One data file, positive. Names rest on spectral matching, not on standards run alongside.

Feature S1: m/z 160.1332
55.0547 104 <C4H7+>; 59.0496 13; 60.0812 298 <C3H10N+>; 61.0846 10; 83.0493 35 <C5H7O+ (C3H11NO lost)>; 101.0598 427 <C5H9O2+ (C3H9N lost)>; 102.0631 25; 160.1332 1000 <C8H18NO2+ (precursor)>
Assignment: Composition C8H18NO2+; not identified further. Observed at 0.3 min.

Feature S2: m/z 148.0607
56.0500 72 <C3H6N+ (C2H4O4 lost)>; 84.0445 1000 <C4H6NO+ (CH2O2 + H2O lost)>; 84.0808 155; 85.0285 24 <C4H5O2+ (CH5NO2 lost)>; 85.0478 43; 88.0393 31; 102.0550 326 <C4H8NO2+ (CH2O2 lost)>; 104.0529 59; 130.0502 279 <C5H8NO3+ (H2O lost)>; 130.0865 61; 133.0320 44; 148.0607 63 <C5H10NO4+ (precursor)>
Assignment: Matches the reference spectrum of glutamic acid. Formula C5H9NO4, ion [M+H]+, structure NC(CCC(=O)O)C(=O)O. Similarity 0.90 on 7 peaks. Observed at 0.3 min.

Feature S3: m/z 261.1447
69.0702 38 <C5H9+>; 84.0445 27 <C4H6NO+>; 84.0809 48 <C5H10N+>; 85.0285 30 <C4H5O2+>; 86.0965 1000 <C5H12N+>; 87.0999 55; 130.0502 50 <C5H8NO3+>; 148.0607 222 <C5H10NO4+>; 261.1446 116 <C11H21N2O5+ (precursor)>
Assignment: C11H20N2O5, seen as [M+H]+. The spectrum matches Leu-Glu, CC(C)CC(N)C(=O)NC(CCC(=O)O)C(=O)O (MSI level 2). No standard was run, so an isomer is possible. Observed at 0.4 min.

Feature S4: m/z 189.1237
69.0702 49 <C5H9+>; 72.0811 157 <C4H10N+>; 84.0445 115 <C4H6NO+>; 86.0965 1000 <C5H12N+>; 87.0998 61; 95.0492 113 <C6H7O+ (C2H10N2O2 lost)>; 100.0757 48 <C5H10NO+ (C3H7NO2 lost)>; 101.0598 98 <C5H9O2+ (C3H8N2O lost)>; 102.0551 52 <C4H8NO2+ (C4H9NO lost)>; 109.0649 57 <C7H9O+ (CH8N2O2 lost)>; 118.0864 115 <C5H12NO2+ (C3H5NO lost)>; 130.0502 280 <C5H8NO3+ (C3H9N lost)>; 144.1022 86 <C7H14NO2+ (CH3NO lost)>; 148.0607 45; 153.0911 58; 154.1228 78; 170.0813 49; 172.1333 81
Assignment: C8H17N2O3+; most likely C8H16N2O3 as [M+H]+. No structure assigned. Observed at 0.4 min.
Ranked candidates for C8H16N2O3 [M+H]+: 13% Ala-Val, CC(N)C(=O)NC(C(=O)O)C(C)C; 4% 2-(3-aminopropanoylamino)-3-methylbutanoic acid, CC(C)C(NC(=O)CCN)C(=O)O; 83% something else

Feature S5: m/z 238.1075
85.0285 26; 87.0441 688 <C4H7O2+>; 88.0474 33; 89.0597 23; 101.0598 25; 108.0808 34 <C7H10N+>; 110.0602 21; 136.0761 103 <C8H10NO+>; 138.0917 23; 140.0346 94 <C6H6NO3+ (C6H10O lost)>; 152.0707 741 <C8H10NO2+ (C4H6O2 lost)>; 153.0740 70; 165.0547 45 <C9H9O3+ (C3H7NO lost)>; 182.0815 58 <C9H12NO3+ (C3H4O lost)>; 192.1022 20; 193.0976 48; 220.0969 44 <C12H14NO3+ (H2O lost)>; 238.1074 1000 <C12H16NO4+ (precursor)>
Assignment: C12H16NO4+; most likely C12H15NO4 as [M+H]+. No structure assigned. Observed at 0.4 min.

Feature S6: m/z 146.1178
60.0448 64 <C2H6NO+ (C5H10O lost)>; 60.0812 46 <C3H10N+ (C4H6O2 lost)>; 69.0702 136 <C5H9+ (C2H7NO2 lost)>; 72.0447 82 <C3H6NO+ (C4H10O lost)>; 72.0811 96 <C4H10N+ (C3H6O2 lost)>; 84.0445 1000 <C4H6NO+ (C3H10O lost)>; 84.0809 368 <C5H10N+ (C2H6O2 lost)>; 86.0965 347 <C5H12N+ (C2H4O2 lost)>; 87.0441 84 <C4H7O2+ (C3H9N lost)>; 87.0805 52 <C5H11O+ (C2H5NO lost)>; 99.0442 39; 100.1122 54 <C6H14N+ (CH2O2 lost)>; 102.0551 325 <C4H8NO2+ (C3H8 lost)>; 104.1071 190 <C5H14NO+ (C2H2O lost)>; 128.1073 167 <C7H14NO+ (H2O lost)>; 130.0502 331; 130.0866 145 <C6H12NO2+ (CH4 lost)>; 146.1178 192 <C7H16NO2+ (precursor)>
Assignment: Composition C7H16NO2+; not identified further. Observed at 0.6 min.

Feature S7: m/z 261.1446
69.0702 44 <C5H9+>; 83.0605 47 <C4H7N2+>; 84.0445 473 <C4H6NO+>; 85.0478 22; 86.0965 626 <C5H12N+>; 87.0998 40; 102.0550 104 <C4H8NO2+>; 129.0661 286 <C5H9N2O2+>; 132.1022 432 <C6H14NO2+>; 133.1054 35; 143.1181 58 <C7H15N2O+>; 169.1336 34; 197.1289 1000 <C10H17N2O2+ (CH2O2 + H2O lost)>; 198.1324 127; 225.1233 52 <C11H17N2O3+ (2 H2O lost)>; 242.1498 94; 243.1339 451 <C11H19N2O4+ (H2O lost)>; 244.1374 66
Assignment: C11H21N2O5+; most likely C11H20N2O5 as [M+H]+. No structure assigned. Observed at 0.6 min.
Ranked candidates for C11H20N2O5 [M+H]+: 43% glutamylisoleucine, CCC(C)C(NC(=O)C(N)CCC(=O)O)C(=O)O; 3% Glu-Leu, CC(C)CC(NC(=O)C(N)CCC(=O)O)C(=O)O; 3% gamma-Glu-Ile, CCC(C)C(NC(=O)CCC(N)C(=O)O)C(=O)O; 51% something else

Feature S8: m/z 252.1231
55.0547 192 <C4H7+>; 59.0496 35 <C3H7O+>; 83.0493 65 <C5H7O+>; 85.0285 40 <C4H5O2+>; 87.0441 129 <C4H7O2+>; 96.0444 24 <C5H6NO+>; 101.0598 289 <C5H9O2+>; 107.0492 30 <C7H7O+>; 122.0966 165 <C8H12N+>; 137.0461 47; 147.0225 31; 152.0708 477 <C8H10NO2+>; 153.0742 41; 166.0864 128 <C9H12NO2+ (C4H6O2 lost)>; 206.1179 29 <C12H16NO2+ (CH2O2 lost)>; 207.1130 58; 234.1127 35 <C13H16NO3+ (H2O lost)>; 252.1231 1000 <C13H18NO4+ (precursor)>
Assignment: Composition C13H18NO4+; not identified further. Observed at 0.6 min.

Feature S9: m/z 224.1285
84.0809 126 <C5H10N+>; 87.0441 130 <C4H7O2+>; 101.0598 200 <C5H9O2+>; 107.0492 152 <C7H7O+>; 108.0445 665 <C6H6NO+>; 120.0810 411 <C8H10N+>; 123.0442 245 <C7H7O2+>; 153.0409 136; 160.0393 130; 162.0914 183 <C10H12NO+ (C2H6O2 lost)>; 165.0547 135 <C9H9O3+ (C3H9N lost)>; 178.0500 229; 178.0866 163 <C10H12NO2+ (C2H6O lost)>; 180.0658 218 <C9H10NO3+ (C3H8 lost)>; 180.1021 662 <C10H14NO2+ (C2H4O lost)>; 206.1176 131 <C12H16NO2+ (H2O lost)>; 207.1131 188; 224.1281 1000 <C12H18NO3+ (precursor)>
Assignment: Composition C12H18NO3+; not identified further. Observed at 0.6 min.

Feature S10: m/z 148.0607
56.0500 26 <C3H6N+ (C2H4O4 lost)>; 84.0445 1000 <C4H6NO+ (CH2O2 + H2O lost)>; 84.0809 124; 85.0285 23 <C4H5O2+ (CH5NO2 lost)>; 85.0478 47; 87.0441 36; 88.0393 31; 102.0551 326 <C4H8NO2+ (CH2O2 lost)>; 103.0584 20; 105.0336 67; 130.0502 299 <C5H8NO3+ (H2O lost)>; 130.0866 66; 148.0607 74 <C5H10NO4+ (precursor)>
Assignment: glutamic acid, C5H9NO4, [M+H]+, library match (level 2). SMILES NC(CCC(=O)O)C(=O)O. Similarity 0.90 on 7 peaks. Observed at 0.7 min.

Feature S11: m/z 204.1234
84.0809 304 <C5H10N+>; 85.0649 199 <C5H9O+>; 86.0965 353 <C5H12N+>; 97.0649 240 <C6H9O+>; 100.0393 190 <C4H6NO2+>; 102.0914 205 <C5H12NO+>; 108.0445 260 <C6H6NO+ (C3H12O3 lost)>; 109.0650 1000 <C7H9O+ (C2H9NO3 lost)>; 113.0962 232 <C7H13O+ (C2H5NO3 lost)>; 121.0650 263 <C8H9O+ (CH9NO3 lost)>; 125.0964 162 <C8H13O+ (CH5NO3 lost)>; 127.0757 324 <C7H11O2+ (C2H7NO2 lost)>; 132.1022 207 <C6H14NO2+ (C3H4O2 lost)>; 148.0972 172 <C6H14NO3+ (C3H4O lost)>; 155.1068 333; 158.1176 290 <C8H16NO2+ (CH2O2 lost)>; 186.1128 215 <C9H16NO3+ (H2O lost)>; 188.0822 336
Assignment: Composition C9H18NO4+; not identified further. Observed at 0.7 min.

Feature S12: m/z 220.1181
85.0286 93 <C4H5O2+>; 90.0550 77; 97.0649 66 <C6H9O+>; 101.0235 94 <C4H5O3+>; 107.0493 66 <C7H7O+>; 109.0650 75 <C7H9O+>; 121.0651 318 <C8H9O+ (CH9NO4 lost)>; 123.0806 76 <C8H11O+ (CH7NO4 lost)>; 125.0600 186 <C7H9O2+ (C2H9NO3 lost)>; 134.0604 95; 139.0758 204 <C8H11O2+ (CH7NO3 lost)>; 141.0915 134 <C8H13O2+ (CH5NO3 lost)>; 143.0706 294 <C7H11O3+ (C2H7NO2 lost)>; 149.0600 257 <C9H9O2+ (H9NO3 lost)>; 167.0705 423 <C9H11O3+ (2 H2O + NH3 lost)>; 185.0813 1000 <C9H13O4+ (H2O + NH3 lost)>; 186.0846 103; 203.0919 121 <C9H15O5+ (NH3 lost)>
Assignment: C9H18NO5+; most likely C9H14O5 as [M+NH4]+. No structure assigned. Observed at 0.8 min.
Ranked candidates for C9H14O5 [M+NH4]+: 4% 3-hydroxy-4-(6-oxooxan-2-yl)butanoic acid, O=C(O)CC(O)CC1CCCC(=O)O1; 4% 4-oxononanedioic acid, O=C(O)CCCCC(=O)CCC(=O)O; 3% O=C(O)CCC1CCC(CC(=O)O)O1 (in silico); 89% something else

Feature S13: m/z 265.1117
55.0547 46 <C4H7+>; 81.0449 37; 83.0493 21; 87.0441 22; 101.0598 76; 114.1028 33; 122.0715 1000 <C6H8N3+>; 123.0748 71; 144.0480 236 <C6H10NOS+>; 149.0823 27; 166.0864 185; 220.1082 54; 265.1105 27 <C12H17N4OS+ (precursor)>
Assignment: Composition C12H17N4OS+; not identified further. Observed at 0.8 min.

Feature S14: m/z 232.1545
69.0702 83 <C5H9+>; 72.0811 61 <C4H10N+>; 74.0603 100 <C3H8NO+>; 86.0965 1000 <C5H12N+>; 87.0999 117; 95.0491 48 <C6H7O+>; 99.0442 50 <C5H7O2+>; 109.0649 36; 111.0443 47 <C6H7O2+>; 125.0236 206 <C6H5O3+>; 137.0602 38; 139.0757 66 <C8H11O2+ (C3H11NO2 lost)>; 151.0755 36; 155.0704 35; 181.0862 92; 197.0815 45; 199.0970 119; 214.1441 31
Assignment: Composition C11H22NO4+; not identified further. Observed at 0.8 min.

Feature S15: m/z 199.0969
71.0494 267 <C4H7O+>; 85.0285 271 <C4H5O2+>; 93.0700 327 <C7H9+>; 95.0492 719 <C6H7O+>; 99.0441 643 <C5H7O2+>; 109.0650 318 <C7H9O+ (C3H6O3 lost)>; 111.0442 263 <C6H7O2+ (C4H8O2 lost)>; 111.0806 271 <C7H11O+ (C3H4O3 lost)>; 123.0443 734 <C7H7O2+ (C3H8O2 lost)>; 128.9510 251; 135.0807 529 <C9H11O+ (CH2O2 + H2O lost)>; 137.0601 241 <C8H9O2+ (C2H6O2 lost)>; 139.0757 1000 <C8H11O2+ (C2H4O2 lost)>; 153.0911 244 <C9H13O2+ (CH2O2 lost)>; 155.0704 252 <C8H11O3+ (C2H4O lost)>; 163.0754 375 <C10H11O2+ (2 H2O lost)>; 181.0862 343 <C10H13O3+ (H2O lost)>; 182.0452 251
Assignment: The ion is best explained as C10H15O4+. Observed at 0.8 min.

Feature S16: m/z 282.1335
57.0703 50 <C4H9+>; 69.0702 53 <C5H9+>; 84.0808 40 <C5H10N+>; 87.0441 345 <C4H7O2+>; 89.0597 129 <C4H9O2+>; 107.0605 52; 124.0873 78; 125.0712 71; 133.0862 69 <C6H13O3+>; 140.0711 72 <C7H10NO2+>; 142.0978 76; 152.0707 42 <C8H10NO2+>; 178.0865 158 <C10H12NO2+>; 196.0974 383 <C10H14NO3+ (C4H6O2 lost)>; 197.1007 51; 248.1756 52; 266.1866 225; 282.1337 1000 <C14H20NO5+ (precursor)>
Assignment: C14H20NO5+; most likely C14H19NO5 as [M+H]+. No structure assigned. Observed at 0.8 min.
Ranked candidates for C14H19NO5 [M+H]+: 47% Sanfetrinem, COC1CCCC2C1=C(C(=O)O)N1C(=O)C(C(C)O)C21; 10% COC1CCC2C(=C(C(=O)O)N3C(=O)C(C(C)O)C23)C1; 4% CC(O)C1C(=O)N2C(C(=O)O)=C(C(O)C3CC3)C(C)C12; 39% something else

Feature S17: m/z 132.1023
69.0338 24; 69.0702 212 <C5H9+ (CH5NO2 lost)>; 70.0655 48 <C4H8N+ (C2H6O2 lost)>; 72.9374 211; 73.0651 20; 74.0239 43 <C2H4NO2+ (C4H10 lost)>; 86.0965 1000 <C5H12N+ (CH2O2 lost)>; 87.0442 26; 87.0999 59; 88.0394 28; 90.9477 59; 112.0217 29; 113.0294 25; 113.9639 156; 115.0754 21; 116.0708 24; 123.0793 69; 132.1023 118 <C6H14NO2+ (precursor)>
Assignment: C6H14NO2+; most likely C6H13NO2 as [M+H]+. No structure assigned. Likely class: Carboxylic acids and derivatives. Observed at 0.9 min.
Ranked candidates for C6H13NO2 [M+H]+: 22% Leucine, CC(C)CC(N)C(=O)O; 12% Isoleucine, CCC(C)C(N)C(=O)O; 5% Norleucine, CCCCC(N)C(=O)O; 61% something else

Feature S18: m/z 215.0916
70.0655 194; 81.0701 104 <C6H9+>; 91.0543 133 <C7H7+>; 93.0700 129 <C7H9+>; 95.0492 114 <C6H7O+>; 96.0444 289; 99.0442 109 <C5H7O2+>; 107.0856 101 <C8H11+>; 109.0650 228 <C7H9O+>; 111.0807 101 <C7H11O+>; 121.0650 1000 <C8H9O+ (C2H6O4 lost)>; 123.0807 107 <C8H11O+ (C2H4O4 lost)>; 133.0652 156 <C9H9O+ (CH6O4 lost)>; 137.0601 135 <C8H9O2+ (C2H6O3 lost)>; 139.0758 122 <C8H11O2+ (C2H4O3 lost)>; 151.0757 147 <C9H11O2+ (CH2O2 + H2O lost)>; 155.0704 391 <C8H11O3+ (C2H4O2 lost)>; 179.0705 143 <C10H11O3+ (2 H2O lost)>
Assignment: Level 4: C10H15O5+. Observed at 0.9 min.

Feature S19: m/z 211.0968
81.0700 394 <C6H9+>; 105.0336 214 <C7H5O+>; 105.0700 353 <C8H9+>; 109.0650 292 <C7H9O+>; 121.0650 174 <C8H9O+ (C3H6O3 lost)>; 123.0806 313 <C8H11O+ (C3H4O3 lost)>; 125.0600 451 <C7H9O2+ (C4H6O2 lost)>; 133.0651 492 <C9H9O+ (C2H6O3 lost)>; 137.0601 1000 <C8H9O2+ (C3H6O2 lost)>; 149.0599 790 <C9H9O2+ (C2H6O2 lost)>; 151.0391 455 <C8H7O3+ (C3H8O lost)>; 151.0755 534 <C9H11O2+ (C2H4O2 lost)>; 153.0547 228 <C8H9O3+ (C3H6O lost)>; 165.0548 277 <C9H9O3+ (C2H6O lost)>; 167.0704 273 <C9H11O3+ (C2H4O lost)>; 169.0860 319 <C9H13O3+ (C2H2O lost)>; 179.0705 180 <C10H11O3+ (CH4O lost)>; 211.0967 176 <C11H15O4+ (precursor)>
Assignment: Composition C11H15O4+; not identified further. Observed at 0.9 min.

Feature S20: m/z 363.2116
70.0654 103 <C4H8N+>; 72.0811 236 <C4H10N+>; 84.0809 127 <C5H10N+>; 86.0965 350 <C5H12N+>; 96.0445 153 <C5H6NO+>; 110.0713 88; 111.0444 144 <C6H7O2+>; 118.0864 122 <C5H12NO2+>; 164.1071 393 <C10H14NO+>; 166.1228 166 <C10H16NO+>; 167.0710 85 <C9H11O3+>; 182.1182 104 <C10H16NO2+>; 186.1241 218; 200.1285 285 <C10H18NO3+>; 263.1750 101 <C15H23N2O2+>; 309.1808 1000 <C16H25N2O4+ (3 H2O lost)>; 310.1844 179; 345.2017 96 <C16H29N2O6+ (H2O lost)>
Assignment: C16H31N2O7+; most likely C16H30N2O7 as [M+H]+. No structure assigned. Observed at 1.0 min.

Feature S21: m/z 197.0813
55.0184 202 <C3H3O+>; 79.0544 235 <C6H7+>; 81.0700 316 <C6H9+>; 85.0285 217 <C4H5O2+>; 95.0492 331 <C6H7O+>; 95.0856 232 <C7H11+>; 105.0700 355 <C8H9+ (C2H4O4 lost)>; 107.0493 220 <C7H7O+ (C3H6O3 lost)>; 109.0650 409 <C7H9O+ (C3H4O3 lost)>; 123.0807 300 <C8H11O+ (C2H2O3 lost)>; 125.0600 193 <C7H9O2+ (C3H4O2 lost)>; 133.0651 512 <C9H9O+ (CH2O2 + H2O lost)>; 137.0601 480 <C8H9O2+ (C2H4O2 lost)>; 140.0461 1000 <C7H8O3+•>; 151.0755 443 <C9H11O2+ (CH2O2 lost)>; 155.0704 504 <C8H11O3+ (C2H2O lost)>; 179.0705 285 <C10H11O3+ (H2O lost)>; 197.0814 263 <C10H13O4+ (precursor)>
Assignment: Composition C10H13O4+; not identified further. Observed at 1.0 min.
Ranked candidates for C10H12O4 [M+H]+: 14% Cantharidin, CC12C(=O)OC(=O)C1(C)C1CCC2O1; 86% something else

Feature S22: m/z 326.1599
57.0703 9; 67.0546 27 <C5H7+>; 70.0654 18 <C4H8N+>; 84.0808 14 <C5H10N+>; 85.0649 99 <C5H9O+>; 87.0441 10; 89.0598 22 <C4H9O2+>; 116.0708 10; 127.0392 13 <C6H7O3+>; 133.0862 14 <C6H13O3+>; 146.0603 15 <C9H8NO+>; 164.0705 10 <C9H10NO2+>; 178.0864 79 <C10H12NO2+>; 196.0973 184 <C10H14NO3+>; 197.1009 19; 280.1543 243 <C15H22NO4+ (CH2O2 lost)>; 281.1584 36; 326.1598 1000 <C16H24NO6+ (precursor)>
Assignment: C16H24NO6+; most likely C16H23NO6 as [M+H]+. No structure assigned. Observed at 1.0 min.

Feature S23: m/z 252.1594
67.0546 15 <C5H7+>; 85.0649 49 <C5H9O+>; 87.0441 22 <C4H7O2+>; 89.0598 18; 103.0390 26 <C4H7O3+>; 122.0966 184 <C8H12N+>; 123.0999 16; 131.0707 10; 133.0862 11; 206.1543 330 <C13H20NO+ (CH2O2 lost)>; 207.1577 49; 252.1594 1000 <C14H22NO3+ (precursor)>
Assignment: Composition C14H22NO3+; not identified further. Observed at 1.0 min.

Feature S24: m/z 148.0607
56.0500 27 <C3H6N+ (C2H4O4 lost)>; 84.0445 1000 <C4H6NO+ (CH2O2 + H2O lost)>; 84.0809 120; 85.0479 41; 87.0441 27; 88.0393 34; 93.0699 37; 101.0600 27; 102.0550 344 <C4H8NO2+ (CH2O2 lost)>; 105.0336 163; 107.0857 25; 107.9505 26; 121.0651 41; 130.0502 266 <C5H8NO3+ (H2O lost)>; 130.0865 67; 130.9668 57; 131.0858 31; 148.0607 78 <C5H10NO4+ (precursor)>
Assignment: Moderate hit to glutamic acid, NC(CCC(=O)O)C(=O)O; C5H9NO4 as [M+H]+. The formula is firmer than the structure. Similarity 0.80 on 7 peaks. Observed at 1.0 min.

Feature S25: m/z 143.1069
55.0547 149 <C4H7+ (C4H8O2 lost)>; 57.0703 116 <C4H9+ (C4H6O2 lost)>; 67.0545 39; 69.0338 94 <C4H5O+ (C4H10O lost)>; 71.0494 1000 <C4H7O+ (C4H8O lost)>; 72.0527 45; 73.0650 147 <C4H9O+ (C4H6O lost)>; 79.0544 44 <C6H7+ (C2H8O2 lost)>; 81.0700 60 <C6H9+ (C2H6O2 lost)>; 83.0492 94 <C5H7O+ (C3H8O lost)>; 83.0856 128 <C6H11+ (C2H4O2 lost)>; 85.0649 542 <C5H9O+ (C3H6O lost)>; 97.1012 245 <C7H13+ (CH2O2 lost)>; 107.0856 614 <C8H11+ (2 H2O lost)>; 108.0889 57; 125.0963 422 <C8H13O+ (H2O lost)>; 126.0996 43; 143.1069 167 <C8H15O2+ (precursor)>
Assignment: Composition C8H15O2+; not identified further. Observed at 1.0 min.

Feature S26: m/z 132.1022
69.0702 64 <C5H9+ (CH5NO2 lost)>; 70.0654 51 <C4H8N+ (C2H6O2 lost)>; 72.9374 290; 74.0238 29; 86.0965 1000 <C5H12N+ (CH2O2 lost)>; 87.0442 26; 87.0999 60; 88.0043 36; 88.0394 26; 89.0020 24; 90.9477 93; 97.0284 29; 105.0700 47; 113.0296 24; 113.0598 33; 113.9639 228; 123.0793 51; 132.1022 116 <C6H14NO2+ (precursor)>
Assignment: C6H14NO2+; most likely C6H13NO2 as [M+H]+. No structure assigned. Observed at 1.1 min.
Ranked candidates for C6H13NO2 [M+H]+: 22% Leucine, CC(C)CC(N)C(=O)O; 12% Isoleucine, CCC(C)C(N)C(=O)O; 5% Norleucine, CCCCC(N)C(=O)O; 61% something else

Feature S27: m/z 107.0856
53.0391 66 <C4H5+ (C4H6 lost)>; 65.0390 47 <C5H5+ (C3H6 lost)>; 67.0546 104 <C5H7+ (C3H4 lost)>; 72.9374 49; 77.0013 68; 79.0544 1000 <C6H7+ (C2H4 lost)>; 80.0497 121; 80.0577 69; 81.0336 54; 81.0700 82 <C6H9+ (C2H2 lost)>; 86.0065 236; 88.0042 75; 91.0542 909 <C7H7+ (CH4 lost)>; 92.0575 72; 95.0492 63; 97.0077 107; 105.0700 382; 107.0856 952 <C8H11+ (precursor)>
Assignment: Composition C8H11+; not identified further. Observed at 1.1 min.

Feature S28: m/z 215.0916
81.0700 161 <C6H9+>; 95.0492 218 <C6H7O+>; 95.0855 178 <C7H11+>; 99.0441 143 <C5H7O2+>; 105.0701 117 <C8H9+>; 109.0649 184 <C7H9O+>; 123.0806 199 <C8H11O+ (C2H4O4 lost)>; 125.0600 120 <C7H9O2+ (C3H6O3 lost)>; 135.0808 161 <C9H11O+ (CH4O4 lost)>; 137.0965 286 <C9H13O+ (CH2O4 lost)>; 151.0756 161 <C9H11O2+ (CH2O2 + H2O lost)>; 153.0912 167 <C9H13O2+ (CH2O3 lost)>; 155.0704 1000 <C8H11O3+ (C2H4O2 lost)>; 169.0859 117 <C9H13O3+ (CH2O2 lost)>; 179.0703 127 <C10H11O3+ (2 H2O lost)>; 197.0815 127 <C10H13O4+ (H2O lost)>; 197.1177 149; 199.0969 164
Assignment: C10H15O5+; most likely C10H14O5 as [M+H]+. No structure assigned. Observed at 1.1 min.

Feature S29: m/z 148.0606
56.0499 47 <C3H6N+ (C2H4O4 lost)>; 84.0445 1000 <C4H6NO+ (CH2O2 + H2O lost)>; 84.0809 126; 87.0441 54; 88.0394 32; 89.9399 32; 91.0542 33; 93.0699 37; 102.0551 292 <C4H8NO2+ (CH2O2 lost)>; 105.0336 199; 105.0699 35; 119.0858 30; 121.0650 29; 130.0502 283 <C5H8NO3+ (H2O lost)>; 130.0866 59; 130.9667 70; 131.0858 49; 148.0607 61 <C5H10NO4+ (precursor)>
Assignment: Formula C5H9NO4, ion [M+H]+. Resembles glutamic acid (C(=O)(O)C(N)CCC(=O)O) but not peak for peak; possibly an isomer. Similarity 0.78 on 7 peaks. Observed at 1.2 min.

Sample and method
Sample origin: Homo sapiens
Mass spectrometer: Q Exactive
Study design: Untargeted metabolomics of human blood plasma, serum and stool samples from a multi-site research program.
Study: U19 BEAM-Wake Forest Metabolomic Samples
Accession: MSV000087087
